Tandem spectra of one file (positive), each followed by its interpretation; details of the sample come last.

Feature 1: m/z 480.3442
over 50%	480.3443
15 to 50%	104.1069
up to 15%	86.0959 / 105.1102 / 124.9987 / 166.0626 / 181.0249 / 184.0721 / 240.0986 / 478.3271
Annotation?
Likely formula C24H50NO6P ([M+H]+, ion C24H51NO6P+). Class: Glycerophospholipids. Elutes at 4.4 min. Collision energy 20.
Assigned peaks: 480.3443: C24H51NO6P+ (precursor); 184.0721: C5H15NO4P+; 181.0249: C5H10O5P+; 124.9987: C2H6O4P+; 104.1069: C5H14NO+; 86.0959: C5H12N+

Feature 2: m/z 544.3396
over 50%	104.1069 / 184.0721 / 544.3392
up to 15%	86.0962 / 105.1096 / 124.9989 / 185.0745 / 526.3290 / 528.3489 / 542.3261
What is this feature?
Lipid LPC 20:4 (C28H50NO7P, [M+H]+); chains and positions are not fixed. Elutes at 4.4 min. Collision energy 20.
Assigned peaks: 544.3392: C28H51NO7P+ (precursor); 526.3290: C28H49NO6P+; 184.0721: C5H15NO4P+; 104.1069: C5H14NO+

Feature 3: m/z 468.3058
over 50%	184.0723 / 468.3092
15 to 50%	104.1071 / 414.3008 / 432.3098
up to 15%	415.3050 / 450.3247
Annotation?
Composition C22H47NO7P+; not identified further. Class: Glycerophospholipids. Elutes at 4.5 min. Collision energy 20.
Assigned peaks: 468.3092: C22H47NO7P+ (precursor); 414.3008: C19H45NO6P+; 184.0723: C5H15NO4P+; 104.1071: C5H14NO+

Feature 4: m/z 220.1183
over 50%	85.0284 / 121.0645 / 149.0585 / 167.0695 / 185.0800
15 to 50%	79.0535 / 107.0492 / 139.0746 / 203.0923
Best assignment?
Likely formula C9H14O5 ([M+NH4]+, ion C9H18NO5+). Elutes at 4.7 min. Collision energy 20.
Assigned peaks: 203.0923: C9H15O5+; 185.0800: C9H13O4+; 167.0695: C9H11O3+; 149.0585: C9H9O2+; 139.0746: C8H11O2+; 121.0645: C8H9O+; 107.0492: C7H7O+; 85.0284: C4H5O2+; 79.0535: C6H7+

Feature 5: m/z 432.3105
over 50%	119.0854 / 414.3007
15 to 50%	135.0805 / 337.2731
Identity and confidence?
Composition C26H42NO4+; not identified further. Elutes at 5.0 min. Collision energy 20.
Assigned peaks: 414.3007: C26H40NO3+; 337.2731: C21H37O3+; 135.0805: C9H11O+; 119.0854: C9H11+

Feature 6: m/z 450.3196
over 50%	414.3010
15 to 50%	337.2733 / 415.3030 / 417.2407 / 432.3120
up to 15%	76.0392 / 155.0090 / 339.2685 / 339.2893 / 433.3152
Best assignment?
[M+H]+ of C26H43NO5: Glycoursodeoxycholic acid, CC(CCC(=O)NCC(=O)O)C1CCC2C3C(O)CC4CC(O)CCC4(C)C3CCC12C, or an isomer much like it. Class: Steroids and steroid derivatives. Elutes at 5.1 min. Collision energy 20.
Assigned peaks: 432.3120: C26H42NO4+; 414.3010: C26H40NO3+; 339.2893: C21H39O3+; 339.2685: C24H35O+; 337.2733: C21H37O3+; 76.0392: C2H6NO2+

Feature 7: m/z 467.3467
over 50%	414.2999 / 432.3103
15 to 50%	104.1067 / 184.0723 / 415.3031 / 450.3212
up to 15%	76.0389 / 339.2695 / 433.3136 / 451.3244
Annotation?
[M+NH4]+ of C26H43NO5: Glycoursodeoxycholic acid, CC(CCC(=O)NCC(=O)O)C1CCC2C3C(O)CC4CC(O)CCC4(C)C3CCC12C, or an isomer much like it. Class: Steroids and steroid derivatives. Elutes at 5.1 min. Collision energy 20.
Chance of each structure for C26H43NO5 [M+NH4]+: glycodeoxycholic acid, CC(CCC(=O)NCC(=O)O)C1CCC2C3CCC4CC(O)CCC4(C)C3CC(O)C12C (0.30); Glycohyodeoxycholic acid, CC(CCC(=O)NCC(=O)O)C1CCC2C3CC(O)C4CC(O)CCC4(C)C3CCC12C (0.16); Glycoursodeoxycholic acid, CC(CCC(=O)NCC(=O)O)C1CCC2C3C(O)CC4CC(O)CCC4(C)C3CCC12C (0.06); not listed (0.48)
Assigned peaks: 450.3212: C26H44NO5+; 432.3103: C26H42NO4+; 414.2999: C26H40NO3+; 339.2695: C24H35O+; 104.1067: C5H14NO+; 76.0389: C2H6NO2+

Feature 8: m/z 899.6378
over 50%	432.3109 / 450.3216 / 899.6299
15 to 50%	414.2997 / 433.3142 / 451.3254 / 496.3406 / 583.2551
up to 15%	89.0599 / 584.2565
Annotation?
Composition C52H87N2O10+; not identified further. Class: Steroids and steroid derivatives. Elutes at 5.2 min. Collision energy 20.
Assigned peaks: 899.6299: C52H87N2O10+ (precursor); 496.3406: C31H46NO4+; 450.3216: C26H44NO5+; 432.3109: C26H42NO4+; 414.2997: C26H40NO3+

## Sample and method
Source: Homo sapiens
Acquired on: Bruker Impact II QqTOF
Preparation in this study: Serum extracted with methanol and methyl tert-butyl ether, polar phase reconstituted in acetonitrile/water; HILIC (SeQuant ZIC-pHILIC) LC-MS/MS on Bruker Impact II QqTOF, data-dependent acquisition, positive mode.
Material: serum
Method: HILIC; SeQuant ZIC-pHILIC Column; Bruker Impact II QqTOF
Clinical group: decompensated NAFLD-related cirrhosis
Sample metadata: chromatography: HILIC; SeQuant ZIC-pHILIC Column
Title: Cirrhosis-related metabolomics study
